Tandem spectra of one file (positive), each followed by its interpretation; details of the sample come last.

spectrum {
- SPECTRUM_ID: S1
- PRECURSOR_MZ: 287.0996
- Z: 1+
105.032;62.5(C7H5O+ loss of C6H11N2NaO3)  123.052;12.5(C4H8N2NaO+ loss of C9H8O3)  124.038;13.0(C6H6NO2+ loss of C7H10NNaO2)  130.048;11.8  151.046;22.2(C5H8N2NaO2+ loss of C8H8O2)  152.030;16.5(C5H7NNaO3+ loss of C8H9NO)
159.040;13.1(C8H8NaO2+ loss of C5H8N2O2)  162.021;9.9  169.056;12.0(C5H10N2NaO3+ loss of C8H6O)  174.022;10.5  192.032;34.3  210.040;18.9
270.070;27.1(C13H13NNaO4+ loss of NH3)  287.099;100.0(C13H16N2NaO4+ precursor)
}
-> C13H16N2O4, seen as [M+Na]+; assigned to Phenylacetylglutamine, NC(=O)CCC(NC(=O)Cc1ccccc1)C(=O)O. Class: Carboxylic acids and derivatives. Eluted at 1.1 min.
Ranked candidates for C13H16N2O4 [M+Na]+: 92% Phenylacetylglutamine, NC(=O)CCC(NC(=O)Cc1ccccc1)C(=O)O; 8% other

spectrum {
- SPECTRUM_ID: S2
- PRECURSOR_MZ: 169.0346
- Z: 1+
95.011;28.2  95.059;12.1  96.018;52.3(C3H2N3O+ loss of C2H3NO2)  96.067;13.1  98.034;22.4(C3H4N3O+ loss of C2HNO2)  109.074;12.3
122.059;19.3  123.054;15.7  124.012;27.8(C4H2N3O2+ loss of CH3NO)  126.029;49.3(C4H4N3O2+ loss of HNCO)  141.039;100.0(C4H5N4O2+ loss of CO)  150.049;14.2
152.008;90.9  169.035;70.1(C5H5N4O3+ precursor)
}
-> Level 3: C5H4N4O3 | [M+H]+ | Uric acid or isomer | O=c1[nH]c(=O)c2[nH]c(=O)[nH]c2[nH]1. Class: Organoheterocyclic compounds > Imidazopyrimidines. Eluted at 0.3 min.

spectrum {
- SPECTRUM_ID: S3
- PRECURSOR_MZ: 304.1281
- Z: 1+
84.045;6.6  85.028;7.6(C4H5O2+)  109.064;4.6(C7H9O+ loss of C8H9N3O3)  130.064;100.0(C9H8N+ loss of C6H10N2O4)  131.066;12.0  143.015;4.9
147.082;7.2  158.062;7.9  171.011;12.1  302.196;4.1
}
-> Likely formula C15H17N3O4 ([M+H]+, ion C15H18N3O4+). Class: Carboxylic acids and derivatives. Eluted at 2.4 min.
Ranked candidates for C15H17N3O4 [M+H]+: 20% indol-3-ylacetylglutamine, NC(=O)CCC(NC(=O)Cc1c[nH]c2ccccc12)C(=O)O; 3% NC(=O)C(CCC(=O)O)NC(=O)Cc1c[nH]c2ccccc12 (in silico); 77% other

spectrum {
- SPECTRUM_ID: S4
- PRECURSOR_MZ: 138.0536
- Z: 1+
78.032;5.6(C5H4N+ loss of C2H4O2)  79.041;12.8  92.048;46.6(C6H6N+ loss of CH2O2)  93.053;20.7  94.029;10.4(C5H4NO+ loss of C2H4O)  94.064;59.7(C6H8N+ loss of CO2)
95.062;8.4  96.043;10.7(C5H6NO+ loss of C2H2O)  110.058;28.6(C6H8NO+ loss of CO)  112.039;8.1(C5H6NO2+ loss of C2H2)  119.036;4.5  121.038;8.2
125.045;6.6  138.053;100.0(C7H8NO2+ precursor)
}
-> Composition C7H8NO2+; not identified further. Class: Pyridines and derivatives. Eluted at 0.3 min.

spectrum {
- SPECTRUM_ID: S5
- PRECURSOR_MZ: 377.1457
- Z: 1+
172.085;17.6(C10H10N3+)  200.081;6.4(C11H10N3O+ loss of C6H11NO5)  216.077;12.6  243.087;100.0  244.090;12.2  359.137;4.6
377.145;38.7(C17H21N4O6+ precursor)
}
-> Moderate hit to Riboflavin, Cc1cc2nc3c(=O)[nH]c(=O)nc-3n(CC(O)C(O)C(O)CO)c2cc1C; C17H20N4O6 as [M+H]+. The formula is firmer than the structure. Compound class: Pteridines and derivatives. Eluted at 2.7 min.

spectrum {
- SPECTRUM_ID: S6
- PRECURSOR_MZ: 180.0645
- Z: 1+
77.038;25.8(C6H5+ loss of C3H5NO3)  91.054;9.5(C7H7+ loss of C2H3NO3)  95.048;15.3(C6H7O+ loss of C3H3NO2)  105.033;100.0(C7H5O+ loss of C2H5NO2)  106.036;8.9  107.047;4.1(C7H7O+ loss of C2H3NO2)
}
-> Composition C9H10NO3+; not identified further. Class: Benzene and substituted derivatives. Eluted at 1.6 min.

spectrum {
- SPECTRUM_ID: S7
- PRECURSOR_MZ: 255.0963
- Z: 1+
81.033;20.8(C5H5O+ loss of C6H10N2O4)  83.055;5.1  84.043;50.2(C4H6NO+ loss of C7H9NO4)  84.080;8.9(C5H10N+ loss of C6H5NO5)  85.046;5.9  109.027;21.3(C6H5O2+ loss of C5H10N2O3)
121.026;24.2(C7H5O2+ loss of C4H10N2O3)  126.053;13.4(C6H8NO2+ loss of C5H7NO3)  129.065;5.0(C5H9N2O2+ loss of C6H6O3)  130.049;100.0(C5H8NO3+ loss of C6H7NO2)  140.044;12.5  148.111;33.1(C10H14N+ loss of CHNO5)
195.108;8.2  197.067;13.0
}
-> Composition C11H15N2O5+; not identified further. Class: Carboxylic acids and derivatives. Eluted at 0.6 min.

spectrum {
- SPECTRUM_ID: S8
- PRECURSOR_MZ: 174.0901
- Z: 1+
81.033;5.0(C5H5O+ loss of C6H7N)  91.052;4.6(C7H7+ loss of C4H5NO)  93.056;4.6  107.072;13.8  111.984;5.3  130.063;7.5
131.071;11.5  134.058;4.4(C8H8NO+ loss of C3H4)  144.078;49.7(C10H10N+ loss of CH2O)  145.085;4.2  146.094;7.0  156.012;8.6
159.067;4.8  174.090;100.0(C11H12NO+ precursor)
}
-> Composition C11H12NO+; not identified further. Eluted at 0.8 min.
Ranked candidates: 6% C[n+]1cccc(Cc2ccco2)c1 as [M]+ (in silico); 4% 5-(furan-2-ylmethyl)-2-methylpyridine, Cc1ccc(Cc2ccco2)cn1 as [M+H]+; 90% other

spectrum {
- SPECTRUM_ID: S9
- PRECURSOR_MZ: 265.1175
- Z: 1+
83.060;4.5(C4H7N2+ loss of C9H10O4)  84.044;47.4(C4H6NO+ loss of C9H11NO3)  91.053;49.2(C7H7+ benzyl/tropylium)  129.065;4.1(C5H9N2O2+ loss of C8H8O2)  130.049;100.0(C5H8NO3+ from *C(CCC(N)=O)C(=O)O)  131.052;5.1
136.075;13.0(C8H10NO+ from *NC(=O)Cc1ccccc1)  147.075;6.7(C5H11N2O3+ from *NC(CCC(N)=O)C(=O)O)
}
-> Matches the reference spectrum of Phenylacetylglutamine. Formula C13H16N2O4, ion [M+H]+, structure NC(=O)CCC(NC(=O)Cc1ccccc1)C(=O)O. Compound class: Organic acids and derivatives > Carboxylic acids and derivatives. Eluted at 1.7 min.

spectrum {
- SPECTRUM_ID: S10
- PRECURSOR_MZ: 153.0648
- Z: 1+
78.034;8.0(C5H4N+ loss of C2H5NO2)  80.049;9.7(C5H6N+ loss of C2H3NO2)  84.044;3.8(C4H6NO+ loss of C3H3NO)  92.049;19.9(C6H6N+ loss of CH3NO2)  95.012;3.3  96.043;7.3
108.043;55.4(C6H6NO+ loss of CH3NO)  109.048;3.7  110.059;38.6(C6H8NO+ loss of HNCO)  122.022;9.3(C6H4NO2+ loss of CH5N)  126.053;19.9  135.053;3.5(C7H7N2O+ loss of H2O)
136.038;28.4(C7H6NO2+ loss of NH3)  153.065;100.0(C7H9N2O2+ precursor)
}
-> Tentative: N1-Methyl-2-pyridone-5-carboxamide (C7H8N2O2, [M+H]+), N=C(O)c1ccc(=O)n(C)c1, or a close isomer. Compound class: Organoheterocyclic compounds / Pyridines and derivatives. Eluted at 0.4 min.

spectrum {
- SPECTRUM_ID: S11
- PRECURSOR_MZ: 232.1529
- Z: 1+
85.028;60.3(C4H5O2+ loss of C7H17NO2)  95.012;100.0(C5H3O2+ loss of C6H19NO2)  96.015;7.7  124.038;19.9(C6H6NO2+ loss of C5H16O2)  126.093;5.3  144.103;4.3
150.054;5.2  170.041;4.7  173.079;6.9(C8H13O4+ loss of C3H9N)
}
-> Composition C11H22NO4+; not identified further. Eluted at 0.6 min.

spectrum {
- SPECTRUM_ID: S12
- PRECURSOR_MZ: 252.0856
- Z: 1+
89.037;8.7(C7H5+ loss of C5H9NO5)  117.032;46.3(C8H5O+ loss of C4H9NO4)  134.035;6.2  145.027;100.0(C9H5O2+ loss of C3H9NO3)  146.032;11.0  149.059;31.0(C9H9O2+ loss of C3H5NO3)
177.054;54.2(C10H9O3+ loss of C2H5NO2)  178.058;5.0
}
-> Composition C12H14NO5+; not identified further. Eluted at 2.6 min.

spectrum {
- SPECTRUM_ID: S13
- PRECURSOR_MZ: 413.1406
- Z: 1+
120.064;5.9(C4H10NO3+ from *NC(C(=O)O)C(C)O)  136.060;100.0  137.063;6.5  162.040;62.5(C6H4N5O+)  163.042;6.3  281.099;32.9
}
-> Putatively N6-Threonylcarbamoyladenosine (C15H20N6O8, [M+H]+): CC(O)C(NC(=O)Nc1ncnc2c1ncn2C1OC(CO)C(O)C1O)C(=O)O Stereochemistry is not determined. Belongs to Purine nucleosides. Eluted at 2.1 min.

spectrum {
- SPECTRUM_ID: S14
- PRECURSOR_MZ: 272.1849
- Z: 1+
83.084;11.4(C6H11+ loss of C8H15NO4)  85.027;100.0(C4H5O2+ loss of C10H21NO2)  105.070;4.7  129.078;5.9  144.100;12.8(C7H14NO2+ loss of C7H12O2)  213.111;23.1(C11H17O4+ loss of C3H9N)
214.112;4.7  272.185;24.1(C14H26NO4+ precursor)
}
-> Level 3: CAR 7:1 | C14H25NO4 | [M+H]+. The chain is known only by its carbons and double bonds. Eluted at 3.0 min.

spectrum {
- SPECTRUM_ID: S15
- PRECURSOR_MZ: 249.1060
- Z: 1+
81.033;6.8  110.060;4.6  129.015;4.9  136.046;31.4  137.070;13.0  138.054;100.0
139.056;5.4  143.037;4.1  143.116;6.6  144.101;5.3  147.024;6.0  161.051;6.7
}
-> Composition C8H14N6NaO2+; not identified further. This ion alone may not settle the call. Eluted at 0.3 min.

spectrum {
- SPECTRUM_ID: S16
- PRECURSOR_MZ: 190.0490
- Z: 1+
89.038;7.1(C7H5+ loss of C3H3NO3)  116.049;31.2(C8H6N+ loss of C2H2O3)  144.043;43.5(C9H6NO+ loss of CH2O2)  145.047;4.6  146.058;7.0  162.054;100.0(C9H8NO2+ loss of CO)
163.057;11.3
}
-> Level 3: C10H7NO3 | [M+H]+ | Kynurenic acid or isomer | O=C(O)c1cc(=O)c2ccccc2[nH]1 The isomer 1-oxo-1,2-dihydroisoquinoline-3-carboxylic acid (O=C(O)c1cc2ccccc2c(=O)[nH]1) fits about as well. Compound class: Organoheterocyclic compounds / Quinolines and derivatives. Eluted at 1.2 min.

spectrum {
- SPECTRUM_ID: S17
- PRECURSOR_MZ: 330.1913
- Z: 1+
85.027;60.4(C4H5O2+)  95.084;28.6(C7H11+)  105.068;11.9(C8H9+)  107.048;7.1(C7H7O+)  123.079;100.0(C8H11O+)  124.085;10.1
144.101;21.9(C7H14NO2+ loss of C9H14O4)  149.058;5.3(C9H9O2+ loss of C7H19NO4)  151.075;66.0(C9H11O2+ loss of C7H17NO4)  152.076;8.3  153.100;11.2  169.085;9.4(C9H13O3+ loss of C7H15NO3)
271.115;6.8(C13H19O6+ loss of C3H9N)  330.191;45.3(C16H28NO6+ precursor)
}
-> [M+H]+ of CAR 9:2;O2, C16H27NO6 (rule-based lipid annotation). Only the carbons, unsaturation and extra oxygens of the chain are known. Eluted at 2.6 min.

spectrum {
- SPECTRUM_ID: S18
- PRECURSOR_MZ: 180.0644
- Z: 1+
77.038;28.2(C6H5+ loss of C3H5NO3)  95.048;16.4(C6H7O+ loss of C3H3NO2)  105.033;100.0(C7H5O+ loss of C2H5NO2)  106.037;8.3  124.049;22.4
}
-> Composition C9H10NO3+; not identified further. Class: Benzene and substituted derivatives. Eluted at 1.0 min.

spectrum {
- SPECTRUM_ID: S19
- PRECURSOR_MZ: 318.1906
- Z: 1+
83.084;18.6(C6H11+)  85.027;100.0(C4H5O2+)  111.079;25.3(C7H11O+)  121.064;7.7(C8H9O+ loss of C7H19NO5)  129.088;5.8  139.074;38.3(C8H11O2+ loss of C7H17NO4)
141.090;5.3(C8H13O2+ loss of C7H15NO4)  144.101;27.4(C7H14NO2+ loss of C8H14O4)  157.085;77.9(C8H13O3+ loss of C7H15NO3)  158.088;5.6  175.095;23.4(C8H15O4+ loss of C7H13NO2)  241.106;15.9(C12H17O5+ loss of C3H11NO)
259.118;11.7(C12H19O6+ loss of C3H9N)  318.191;48.0(C15H28NO6+ precursor)
}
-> acylcarnitine; CAR 8:1;O2; C15H27NO6; [M+H]+. Eluted at 2.5 min.

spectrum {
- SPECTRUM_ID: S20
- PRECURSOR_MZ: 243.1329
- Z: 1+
83.060;11.5(C4H7N2+ loss of C7H12O4)  84.044;76.2(C4H6NO+ loss of C7H13NO3)  102.053;7.7(C4H8NO2+ loss of C7H11NO2)  107.050;5.4  114.092;6.9  129.064;8.1(C5H9N2O2+ loss of C6H10O2)
130.049;100.0(C5H8NO3+ loss of C6H11NO)  131.051;9.9  147.074;5.8(C5H11N2O3+ loss of C6H8O)  214.085;7.0
}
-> Likely formula C11H18N2O4 ([M+H]+, ion C11H19N2O4+). Class: Carboxylic acids and derivatives. Eluted at 1.9 min.
Ranked candidates for C11H18N2O4 [M+H]+: 19% 5-amino-2-(hex-2-enoylamino)-5-oxopentanoic acid, CCCC=CC(=O)NC(CCC(N)=O)C(=O)O (in silico); 81% other

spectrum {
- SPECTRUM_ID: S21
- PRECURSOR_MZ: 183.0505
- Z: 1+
96.043;9.7(C5H6NO+ loss of CHN3O2)  98.059;24.0  108.043;9.4  126.028;16.6(C4H4N3O2+ loss of C2H3NO)  126.090;31.4  136.074;34.5
138.062;14.2  140.045;11.6(C5H6N3O2+ loss of HNCO)  148.038;100.0  155.055;24.6(C5H7N4O2+ loss of CO)  165.039;14.3(C6H5N4O2+ loss of H2O)  166.049;20.5
167.042;47.2  183.050;11.9(C6H7N4O3+ precursor)
}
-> Likely formula C6H6N4O3 ([M+H]+, ion C6H7N4O3+). Eluted at 0.4 min.
Ranked candidates for C6H6N4O3 [M+H]+: 28% 1-methyluric acid, Cn1c(=O)[nH]c2[nH]c(=O)[nH]c2c1=O; 5% CN1C(=O)NC(=N)C(=NC=O)C1=O; 3% 3-methyl-4,9-dihydropurine-2,6,8-trione, CN1C(=O)NC(=O)C2=NC(=O)NC21; 64% other

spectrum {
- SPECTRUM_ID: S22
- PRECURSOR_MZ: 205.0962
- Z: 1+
91.053;10.8(C7H7+ loss of C4H6N2O2)  115.053;24.7(C9H7+ loss of C2H6N2O2)  117.060;13.8  118.064;100.0(C8H8N+ from *c1c[nH]c2ccccc12)  130.064;21.2(C9H8N+ indolylmethyl (quinolinium))  132.080;22.5(C9H10N+ from *Cc1c[nH]c2ccccc12)
142.064;25.5(C10H8N+ loss of CH5NO2)  143.071;48.5  144.079;35.9(C10H10N+ loss of CH3NO2)  146.059;85.4(C9H8NO+ loss of C2H5NO)  147.062;8.6  159.092;16.4(C10H11N2+ tryptophan immonium)
170.059;14.9(C11H8NO+ loss of H2O + NH3)  188.070;10.0(C11H10NO2+ loss of NH3)
}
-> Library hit: Tryptophan; C11H12N2O2; [M+H]+; NC(Cc1c[nH]c2ccccc12)C(=O)O. Isomers are not excluded. Belongs to Organoheterocyclic compounds > Indoles and derivatives. Eluted at 0.9 min.

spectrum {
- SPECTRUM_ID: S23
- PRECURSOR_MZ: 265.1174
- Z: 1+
84.043;45.3(C4H6NO+ loss of C9H11NO3)  91.053;48.2(C7H7+ benzyl/tropylium)  129.065;5.5(C5H9N2O2+ loss of C8H8O2)  130.049;100.0(C5H8NO3+ from *C(CCC(N)=O)C(=O)O)  131.053;5.4  136.075;13.3(C8H10NO+ from *NC(=O)Cc1ccccc1)
147.075;6.1(C5H11N2O3+ from *NC(CCC(N)=O)C(=O)O)
}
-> C13H16N2O4, seen as [M+H]+. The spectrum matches Phenylacetylglutamine, NC(=O)CCC(NC(=O)Cc1ccccc1)C(=O)O (MSI level 2). Isomers are not excluded. Belongs to Carboxylic acids and derivatives. Eluted at 1.0 min.

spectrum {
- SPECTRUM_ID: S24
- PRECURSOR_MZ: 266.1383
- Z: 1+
84.042;5.5  85.028;100.0(C4H5O2+ loss of C10H15NO2)  91.055;15.6  105.033;26.3(C7H5O+ loss of C7H15NO3)  130.050;24.2(C5H8NO3+ loss of C9H12O)  132.044;8.1(C8H6NO+ loss of C6H14O3)
144.100;10.8(C7H14NO2+ loss of C7H6O2)  144.994;7.1  146.063;9.0  158.059;5.4  158.078;6.1  159.061;6.1
163.002;6.5  207.063;17.2(C11H11O4+ loss of C3H9N)
}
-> Composition C14H20NO4+; not identified further. Eluted at 2.1 min.

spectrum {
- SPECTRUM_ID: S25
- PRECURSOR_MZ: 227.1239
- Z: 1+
114.065;100.0(C4H8N3O+ loss of C4H7N3O)  116.106;5.9  142.084;16.2  150.090;9.2
}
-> Composition C8H15N6O2+; not identified further. Eluted at 0.2 min.

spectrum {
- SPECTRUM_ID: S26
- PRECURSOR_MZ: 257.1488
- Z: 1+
83.084;7.3(C6H11+ loss of C6H10N2O4)  84.044;57.2(C4H6NO+ loss of C8H15NO3)  111.080;8.1(C7H11O+ loss of C5H10N2O3)  130.048;100.0(C5H8NO3+ loss of C7H13NO)  131.053;4.5  147.076;10.3(C5H11N2O3+ loss of C7H10O)
}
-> Likely formula C12H20N2O4 ([M+H]+, ion C12H21N2O4+). Class: Carboxylic acids and derivatives. Eluted at 2.9 min.
Ranked candidates for C12H20N2O4 [M+H]+: 17% N(2)-[(2E)-3-methylhex-2-enoyl]-glutamine, CCCC(C)=CC(=O)NC(CCC(N)=O)C(=O)O; 6% 5-amino-2-(hept-2-enoylamino)-5-oxopentanoic acid, CCCCC=CC(=O)NC(CCC(N)=O)C(=O)O (in silico); 77% other

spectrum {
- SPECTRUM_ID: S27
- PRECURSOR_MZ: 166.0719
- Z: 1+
94.039;6.8(C4H4N3+ loss of C2H4N2O)  103.053;20.1  107.023;11.0(C5H3N2O+ loss of CH5N3)  110.034;9.0(C4H4N3O+ loss of C2H4N2)  120.080;23.5  121.082;4.9
122.060;12.4  124.050;60.5(C5H6N3O+ loss of CH2N2)  141.039;7.3  142.060;4.6  149.045;100.0(C6H5N4O+ loss of NH3)  150.048;9.7
151.061;5.9  166.071;48.2(C6H8N5O+ precursor)
}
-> Likely formula C6H7N5O ([M+H]+, ion C6H8N5O+). Class: Imidazopyrimidines. Eluted at 0.3 min.
Ranked candidates for C6H7N5O [M+H]+: 15% 7-MeG, Cn1cnc2nc(N)nc(O)c21; 5% 9-Methylguanine, Cn1cnc2c(O)nc(N)nc21; 4% 1-Methylguanine, Cn1c(N)nc2nc[nH]c2c1=O; 76% other

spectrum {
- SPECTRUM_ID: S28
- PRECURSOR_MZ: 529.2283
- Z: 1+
129.064;11.7(C5H9N2O2+)  130.049;100.0(C5H8NO3+)  131.052;5.4  136.075;12.9(C8H10NO+)  147.075;16.9(C5H11N2O3+)  247.107;5.9(C13H15N2O3+)
248.091;9.5(C13H14NO4+)  265.117;48.3(C13H17N2O4+)  266.120;7.7
}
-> Composition C26H33N4O8+; not identified further. Class: Carboxylic acids and derivatives. Eluted at 1.7 min.
Ranked candidates for C13H16N2O4 [2M+H]+: 30% Phenylacetylglutamine, NC(=O)CCC(NC(=O)Cc1ccccc1)C(=O)O; 70% other

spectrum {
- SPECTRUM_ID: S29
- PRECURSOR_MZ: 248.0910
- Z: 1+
85.026;13.8(C4H5O2+ loss of C9H9NO2)  91.054;10.7(C7H7+ loss of C6H7NO4)  115.052;7.5  118.063;54.3(C8H8N+ loss of C5H6O4)  119.065;6.5  142.063;10.5(C10H8N+ loss of C3H6O4)
143.071;14.4  144.079;43.7(C10H10N+ loss of C3H4O4)  145.082;6.5  146.059;100.0(C9H8NO+ loss of C4H6O3)  147.061;16.0  170.060;15.6(C11H8NO+ loss of C2H6O3)
188.069;47.2(C11H10NO2+ loss of C2H4O2)  189.074;7.9
}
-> Likely formula C13H13NO4 ([M+H]+, ion C13H14NO4+). Eluted at 1.3 min.

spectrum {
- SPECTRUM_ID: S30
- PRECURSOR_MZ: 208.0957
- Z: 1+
91.053;4.8(C7H7+ loss of C4H7NO3)  95.049;4.7  103.053;19.6(C8H7+ loss of C3H7NO3)  105.032;6.3  105.069;5.2(C8H9+ loss of C3H5NO3)  106.061;5.8
120.079;75.4(C8H10N+ loss of C3H4O3)  121.081;9.2  130.061;7.7  135.042;10.6  139.002;5.3  148.074;100.0(C9H10NO+ loss of C2H4O2)
149.078;7.9
}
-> Level 3: related to the [M+H]+ ion of 3-hydroxybutyroyl phenylalanine, CC(O)CC(=O)NC(Cc1ccccc1)C(=O)O, with -C2H4O (-44.0262 Da). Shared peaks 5, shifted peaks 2. So [M+H]+ of C11H13NO3. The scaffold is a hypothesis. Eluted at 2.9 min.

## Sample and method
Organism: Homo sapiens
Acquired on: maXis
Run details: treatment: shipping simulation; material: urine
Study: Urine Storage Study 5.16.22
